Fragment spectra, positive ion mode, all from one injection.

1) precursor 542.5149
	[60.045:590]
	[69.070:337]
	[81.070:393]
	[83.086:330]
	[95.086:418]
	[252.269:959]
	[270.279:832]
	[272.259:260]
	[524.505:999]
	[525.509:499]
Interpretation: C33H68NO4+; most likely C33H67NO4 as [M+H]+. No structure assigned. Likely class: Sphingolipids. RT 7.5 min.
Assigned peaks: 524.505: C33H66NO3+ (H2O lost) | 272.259: C16H34NO2+ | 270.279: C17H36NO+ | 252.269: C17H34N+ | 95.086: C7H11+ | 83.086: C6H11+ | 81.070: C6H9+ | 69.070: C5H9+ | 60.045: C2H6NO+

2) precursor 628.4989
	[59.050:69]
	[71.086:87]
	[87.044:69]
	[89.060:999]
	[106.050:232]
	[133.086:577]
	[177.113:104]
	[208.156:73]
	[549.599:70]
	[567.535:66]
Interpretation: Composition C32H70NO10+; not identified further. Likely class: Organooxygen compounds. RT 6.5 min.
Assigned peaks: 177.113: C8H17O4+ | 133.086: C6H13O3+ | 89.060: C4H9O2+ | 87.044: C4H7O2+ | 71.086: C5H11+ | 59.050: C3H7O+

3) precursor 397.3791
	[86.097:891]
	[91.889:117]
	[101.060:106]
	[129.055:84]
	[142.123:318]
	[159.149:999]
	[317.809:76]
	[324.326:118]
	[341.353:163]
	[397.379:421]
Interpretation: C24H49N2O2+; most likely C24H48N2O2 as [M+H]+. No structure assigned. RT 6.5 min.
Ranked candidates for C24H48N2O2 [M+H]+: CCCCCCCCCCCCCCCC(=O)NCCCCCNC(=O)CC (in silico) (13%) | other (87%)
Assigned peaks: 397.379: C24H49N2O2+ precursor | 341.353: C21H45N2O+ (C3H4O lost) | 324.326: C21H42NO+ (C3H7NO lost) | 159.149: C8H19N2O+ | 142.123: C8H16NO+ | 101.060: C5H9O2+ | 86.097: C5H12N+

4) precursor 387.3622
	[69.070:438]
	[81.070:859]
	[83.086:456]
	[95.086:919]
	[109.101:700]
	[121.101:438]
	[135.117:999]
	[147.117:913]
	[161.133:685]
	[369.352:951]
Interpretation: Composition C27H47O+; not identified further. Likely class: Steroids and steroid derivatives. RT 7.4 min.
Assigned peaks: 369.352: C27H45+ (H2O lost) | 161.133: C12H17+ | 147.117: C11H15+ | 135.117: C10H15+ | 121.101: C9H13+ | 109.101: C8H13+ | 95.086: C7H11+ | 83.086: C6H11+ | 81.070: C6H9+ | 69.070: C5H9+

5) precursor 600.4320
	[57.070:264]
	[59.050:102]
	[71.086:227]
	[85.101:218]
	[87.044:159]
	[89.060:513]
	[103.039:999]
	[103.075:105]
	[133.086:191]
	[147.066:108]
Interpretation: C29H62NO11+; most likely C29H58O11 as [M+NH4]+. No structure assigned. RT 5.7 min.
Ranked candidates for C29H58O11 [M+NH4]+: CCCCCCCCCCCOCCOCCOCCOCCOCCOCCOCCOCCOCC(=O)O (in silico) (19%) | other (81%)
Assigned peaks: 147.066: C6H11O4+ | 133.086: C6H13O3+ | 103.075: C5H11O2+ | 103.039: C4H7O3+ | 89.060: C4H9O2+ | 87.044: C4H7O2+ | 85.101: C6H13+ | 71.086: C5H11+ | 59.050: C3H7O+ | 57.070: C4H9+

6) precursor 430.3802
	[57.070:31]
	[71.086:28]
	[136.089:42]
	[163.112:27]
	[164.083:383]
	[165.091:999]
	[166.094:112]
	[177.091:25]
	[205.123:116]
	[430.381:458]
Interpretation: Formula C29H50O2, ion [M]+. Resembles alpha-Tocopherol (Cc1c(C)c2c(c(C)c1O)CCC(C)(CCCC(C)CCCC(C)CCCC(C)C)O2) but not peak for peak; possibly an isomer. Branching and double-bond position are not determined by this spectrum. Compound class: Prenol lipids. RT 7.6 min.
Assigned peaks: 430.381: C29H50O2+ precursor | 205.123: C13H17O2+ | 165.091: C10H13O2+ | 163.112: C11H15O+

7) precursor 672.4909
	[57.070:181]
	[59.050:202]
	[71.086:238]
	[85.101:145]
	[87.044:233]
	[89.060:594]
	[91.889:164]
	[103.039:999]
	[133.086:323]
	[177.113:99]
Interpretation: C33H70NO12+; most likely C33H66O12 as [M+NH4]+. No structure assigned. Likely class: Carboxylic acids and derivatives. RT 6.2 min.
Ranked candidates for C33H66O12 [M+NH4]+: CCCCCCCCCCCCCOCCOCCOCCOCCOCCOCCOCCOCCOCCOCC(=O)O (52%) | other (48%)
Assigned peaks: 177.113: C8H17O4+ | 133.086: C6H13O3+ | 103.039: C4H7O3+ | 89.060: C4H9O2+ | 87.044: C4H7O2+ | 85.101: C6H13+ | 71.086: C5H11+ | 59.050: C3H7O+ | 57.070: C4H9+

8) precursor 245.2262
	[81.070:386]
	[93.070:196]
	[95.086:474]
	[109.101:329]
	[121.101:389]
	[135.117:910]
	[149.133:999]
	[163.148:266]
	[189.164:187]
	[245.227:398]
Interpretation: Composition C18H29+; not identified further. RT 7.9 min.
Assigned peaks: 245.227: C18H29+ precursor | 189.164: C14H21+ (C4H8 lost) | 163.148: C12H19+ (C6H10 lost) | 149.133: C11H17+ (C7H12 lost) | 135.117: C10H15+ (C8H14 lost) | 121.101: C9H13+ (C9H16 lost) | 109.101: C8H13+ (C10H16 lost) | 95.086: C7H11+ (C11H18 lost) | 93.070: C7H9+ (C11H20 lost) | 81.070: C6H9+ (C12H20 lost)

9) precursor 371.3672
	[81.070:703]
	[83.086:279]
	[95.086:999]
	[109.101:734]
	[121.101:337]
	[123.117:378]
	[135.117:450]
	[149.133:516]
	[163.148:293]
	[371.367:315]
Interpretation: Composition C27H47+; not identified further. Likely class: Steroids and steroid derivatives. RT 8.1 min.
Assigned peaks: 371.367: C27H47+ precursor | 163.148: C12H19+ | 149.133: C11H17+ | 135.117: C10H15+ | 123.117: C9H15+ | 121.101: C9H13+ | 109.101: C8H13+ | 95.086: C7H11+ | 83.086: C6H11+ | 81.070: C6H9+

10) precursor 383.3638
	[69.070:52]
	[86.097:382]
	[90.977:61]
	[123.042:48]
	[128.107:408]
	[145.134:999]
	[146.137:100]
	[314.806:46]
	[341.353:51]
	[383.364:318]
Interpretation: C23H47N2O2+; most likely C23H46N2O2 as [M+H]+. No structure assigned. RT 6.3 min.
Ranked candidates for C23H46N2O2 [M+H]+: CCCCCCCCCCCCCCCC(=O)NCCCCCNC(C)=O (in silico) (19%) | other (81%)
Assigned peaks: 383.364: C23H47N2O2+ precursor | 341.353: C21H45N2O+ (C2H2O lost) | 145.134: C7H17N2O+ | 128.107: C7H14NO+ | 86.097: C5H12N+ | 69.070: C5H9+

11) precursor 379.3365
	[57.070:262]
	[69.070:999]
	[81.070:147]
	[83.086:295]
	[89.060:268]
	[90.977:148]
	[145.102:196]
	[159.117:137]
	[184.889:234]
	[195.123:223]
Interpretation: Composition C28H43+; not identified further. Likely class: Steroids and steroid derivatives. RT 6.3 min.
Ranked candidates: Ergosterol, CC(C)C(C)C=CC(C)C1CCC2C3=CC=C4CC(O)CCC4(C)C3CCC21C as [M+H-H2O]+ (30%) | CC1=C(C=CC2=CCCC3(C)C2CCC3C(C)C=CC(C)C(C)C)CC(O)CC1 as [M+H-H2O]+ (4%) | 5alpha-ergosta-7,22-diene-3beta,5-diol, CC(C)C(C)C=CC(C)C1CCC2C3=CCC4(O)CC(O)CCC4(C)C3CCC21C as [M+H-2H2O]+ (4%) | CC(C)C(C)C=CC(C)C1CCC2C3C(O)C=C4CC(O)CCC4(C)C3CCC12C as [M+H-2H2O]+ (4%) | other (58%)
Assigned peaks: 159.117: C12H15+ | 145.102: C11H13+ | 83.086: C6H11+ | 81.070: C6H9+ | 69.070: C5H9+ | 57.070: C4H9+

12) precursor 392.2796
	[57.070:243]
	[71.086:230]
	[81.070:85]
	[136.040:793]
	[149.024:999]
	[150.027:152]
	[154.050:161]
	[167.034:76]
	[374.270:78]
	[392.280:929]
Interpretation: Composition C23H38NO4+; not identified further. Likely class: Benzene and substituted derivatives. RT 6.8 min.
Assigned peaks: 392.280: C23H38NO4+ precursor | 374.270: C23H36NO3+ (H2O lost) | 167.034: C8H7O4+ | 154.050: C7H8NO3+ | 149.024: C8H5O3+ | 136.040: C7H6NO2+ | 81.070: C6H9+ | 71.086: C5H11+ | 57.070: C4H9+

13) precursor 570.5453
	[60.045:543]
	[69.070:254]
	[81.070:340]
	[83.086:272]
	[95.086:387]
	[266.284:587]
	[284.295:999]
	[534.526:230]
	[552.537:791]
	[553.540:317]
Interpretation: C35H72NO4+; most likely C35H71NO4 as [M+H]+. No structure assigned. Likely class: Sphingolipids. RT 8.0 min.
Assigned peaks: 552.537: C35H70NO3+ (H2O lost) | 534.526: C35H68NO2+ (2 H2O lost) | 284.295: C18H38NO+ | 266.284: C18H36N+ | 95.086: C7H11+ | 83.086: C6H11+ | 81.070: C6H9+ | 69.070: C5H9+ | 60.045: C2H6NO+

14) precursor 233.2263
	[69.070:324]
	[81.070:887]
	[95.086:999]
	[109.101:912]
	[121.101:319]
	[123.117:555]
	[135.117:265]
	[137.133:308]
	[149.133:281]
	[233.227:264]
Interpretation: Composition C17H29+; not identified further. RT 8.0 min.
Assigned peaks: 233.227: C17H29+ precursor | 149.133: C11H17+ (C6H12 lost) | 137.133: C10H17+ (C7H12 lost) | 135.117: C10H15+ (C7H14 lost) | 123.117: C9H15+ (C8H14 lost) | 121.101: C9H13+ (C8H16 lost) | 109.101: C8H13+ (C9H16 lost) | 95.086: C7H11+ (C10H18 lost) | 81.070: C6H9+ (C11H20 lost) | 69.070: C5H9+ (C12H20 lost)

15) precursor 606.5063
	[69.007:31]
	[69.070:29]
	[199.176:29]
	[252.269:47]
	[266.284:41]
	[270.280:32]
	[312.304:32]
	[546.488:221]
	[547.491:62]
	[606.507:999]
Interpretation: C35H69NNaO5+; most likely C35H69NO5 as [M+Na]+. No structure assigned. This ion alone may not settle the call. RT 8.0 min.
Assigned peaks: 606.507: C35H69NNaO5+ precursor | 546.488: C33H65NNaO3+ (C2H4O2 lost) | 270.280: C17H36NO+ | 266.284: C18H36N+ | 252.269: C17H34N+ | 69.070: C5H9+

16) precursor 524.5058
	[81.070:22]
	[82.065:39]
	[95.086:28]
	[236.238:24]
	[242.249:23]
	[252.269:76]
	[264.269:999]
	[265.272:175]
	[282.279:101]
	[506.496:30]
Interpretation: Cer 18:1;O2/15:0, C33H65NO3, [M+H]+; ceramide by its class-specific fragments. RT 7.6 min.
Assigned peaks: 282.279: C18H36NO+ | 264.269: C18H34N+ | 252.269: C17H34N+

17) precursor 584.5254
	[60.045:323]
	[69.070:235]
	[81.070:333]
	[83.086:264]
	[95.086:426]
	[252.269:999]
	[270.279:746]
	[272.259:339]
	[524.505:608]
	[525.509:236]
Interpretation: C35H70NO5+; most likely C35H69NO5 as [M+H]+. No structure assigned. RT 8.0 min.
Assigned peaks: 524.505: C33H66NO3+ (C2H4O2 lost) | 272.259: C16H34NO2+ | 270.279: C17H36NO+ | 252.269: C17H34N+ | 95.086: C7H11+ | 83.086: C6H11+ | 81.070: C6H9+ | 69.070: C5H9+ | 60.045: C2H6NO+

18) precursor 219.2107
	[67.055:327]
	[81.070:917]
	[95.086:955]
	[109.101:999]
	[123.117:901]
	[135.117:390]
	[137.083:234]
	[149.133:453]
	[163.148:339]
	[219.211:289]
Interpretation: Composition C16H27+; not identified further. RT 8.1 min.
Assigned peaks: 219.211: C16H27+ precursor | 163.148: C12H19+ (C4H8 lost) | 149.133: C11H17+ (C5H10 lost) | 135.117: C10H15+ (C6H12 lost) | 123.117: C9H15+ (C7H12 lost) | 109.101: C8H13+ (C8H14 lost) | 95.086: C7H11+ (C9H16 lost) | 81.070: C6H9+ (C10H18 lost) | 67.055: C5H7+ (C11H20 lost)

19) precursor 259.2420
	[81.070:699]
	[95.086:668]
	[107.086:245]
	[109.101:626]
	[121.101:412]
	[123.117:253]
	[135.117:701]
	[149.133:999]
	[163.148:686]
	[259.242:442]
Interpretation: Composition C19H31+; not identified further. RT 7.9 min.
Assigned peaks: 259.242: C19H31+ precursor | 163.148: C12H19+ (C7H12 lost) | 149.133: C11H17+ (C8H14 lost) | 135.117: C10H15+ (C9H16 lost) | 123.117: C9H15+ (C10H16 lost) | 121.101: C9H13+ (C10H18 lost) | 109.101: C8H13+ (C11H18 lost) | 107.086: C8H11+ (C11H20 lost) | 95.086: C7H11+ (C12H20 lost) | 81.070: C6H9+ (C13H22 lost)

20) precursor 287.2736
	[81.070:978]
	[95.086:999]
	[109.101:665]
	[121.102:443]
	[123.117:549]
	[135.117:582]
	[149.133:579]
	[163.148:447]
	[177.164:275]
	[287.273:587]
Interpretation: Composition C21H35+; not identified further. RT 8.0 min.
Assigned peaks: 287.273: C21H35+ precursor | 177.164: C13H21+ (C8H14 lost) | 163.148: C12H19+ (C9H16 lost) | 149.133: C11H17+ (C10H18 lost) | 135.117: C10H15+ (C11H20 lost) | 123.117: C9H15+ (C12H20 lost) | 121.102: C9H13+ (C12H22 lost) | 109.101: C8H13+ (C13H22 lost) | 95.086: C7H11+ (C14H24 lost) | 81.070: C6H9+

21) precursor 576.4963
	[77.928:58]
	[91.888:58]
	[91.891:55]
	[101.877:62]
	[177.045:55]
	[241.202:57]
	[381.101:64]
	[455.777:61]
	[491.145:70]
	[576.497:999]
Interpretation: Unknown. RT 7.4 min.

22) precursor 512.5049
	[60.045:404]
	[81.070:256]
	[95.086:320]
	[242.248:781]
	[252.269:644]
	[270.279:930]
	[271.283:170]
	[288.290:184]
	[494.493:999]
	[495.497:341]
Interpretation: C32H66NO3+; most likely C32H65NO3 as [M+H]+. No structure assigned. Likely class: Sphingolipids. RT 7.3 min.
Assigned peaks: 494.493: C32H64NO2+ (H2O lost) | 288.290: C17H38NO2+ | 270.279: C17H36NO+ | 252.269: C17H34N+ | 242.248: C15H32NO+ | 95.086: C7H11+ | 81.070: C6H9+ | 60.045: C2H6NO+

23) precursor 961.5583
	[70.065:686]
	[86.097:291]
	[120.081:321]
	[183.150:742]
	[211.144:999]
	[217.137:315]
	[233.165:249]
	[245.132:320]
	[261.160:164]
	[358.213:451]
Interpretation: C51H77N8O8S+; most likely C51H76N8O8S as [M+H]+. No structure assigned. Likely class: Carboxylic acids and derivatives. RT 5.8 min.
Assigned peaks: 233.165: C14H21N2O+ | 217.137: C10H21N2OS+ | 183.150: C10H19N2O+ | 120.081: C8H10N+ | 86.097: C5H12N+ | 70.065: C4H8N+

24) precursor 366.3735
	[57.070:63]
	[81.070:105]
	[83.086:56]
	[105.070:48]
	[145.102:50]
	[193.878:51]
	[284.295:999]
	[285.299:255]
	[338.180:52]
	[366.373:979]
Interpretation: Composition C24H48NO+; not identified further. RT 7.9 min.
Ranked candidates for C24H47NO [M+H]+: N-cyclohexyloctadecanamide, CCCCCCCCCCCCCCCCCC(=O)NC1CCCCC1 (12%) | other (88%)
Assigned peaks: 366.373: C24H48NO+ precursor | 284.295: C18H38NO+ (C6H10 lost) | 105.070: C8H9+ | 83.086: C6H11+ | 81.070: C6H9+ | 57.070: C4H9+

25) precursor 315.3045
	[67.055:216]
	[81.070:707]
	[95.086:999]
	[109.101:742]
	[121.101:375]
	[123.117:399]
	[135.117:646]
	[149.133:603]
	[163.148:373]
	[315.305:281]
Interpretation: Composition C23H39+; not identified further. RT 7.9 min.
Assigned peaks: 315.305: C23H39+ precursor | 163.148: C12H19+ (C11H20 lost) | 149.133: C11H17+ (C12H22 lost) | 135.117: C10H15+ (C13H24 lost) | 123.117: C9H15+ (C14H24 lost) | 121.101: C9H13+ (C14H26 lost) | 109.101: C8H13+ | 95.086: C7H11+ | 81.070: C6H9+ | 67.055: C5H7+

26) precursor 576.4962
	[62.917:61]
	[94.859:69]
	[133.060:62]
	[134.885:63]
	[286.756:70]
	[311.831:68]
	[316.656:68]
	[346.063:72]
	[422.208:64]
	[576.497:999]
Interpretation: Unknown. RT 7.2 min.

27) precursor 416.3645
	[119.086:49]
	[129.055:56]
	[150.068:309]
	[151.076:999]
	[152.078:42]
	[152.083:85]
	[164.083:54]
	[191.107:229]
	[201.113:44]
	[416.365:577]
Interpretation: No confident match or formula. RT 7.0 min.

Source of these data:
Sample origin: Homo sapiens
MS platform: Q Exactive
Preparation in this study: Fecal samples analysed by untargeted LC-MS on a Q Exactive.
Clinical group: inflammatory bowel disease
Material: feces
Data set: IBD Stool Samples Metabolomics
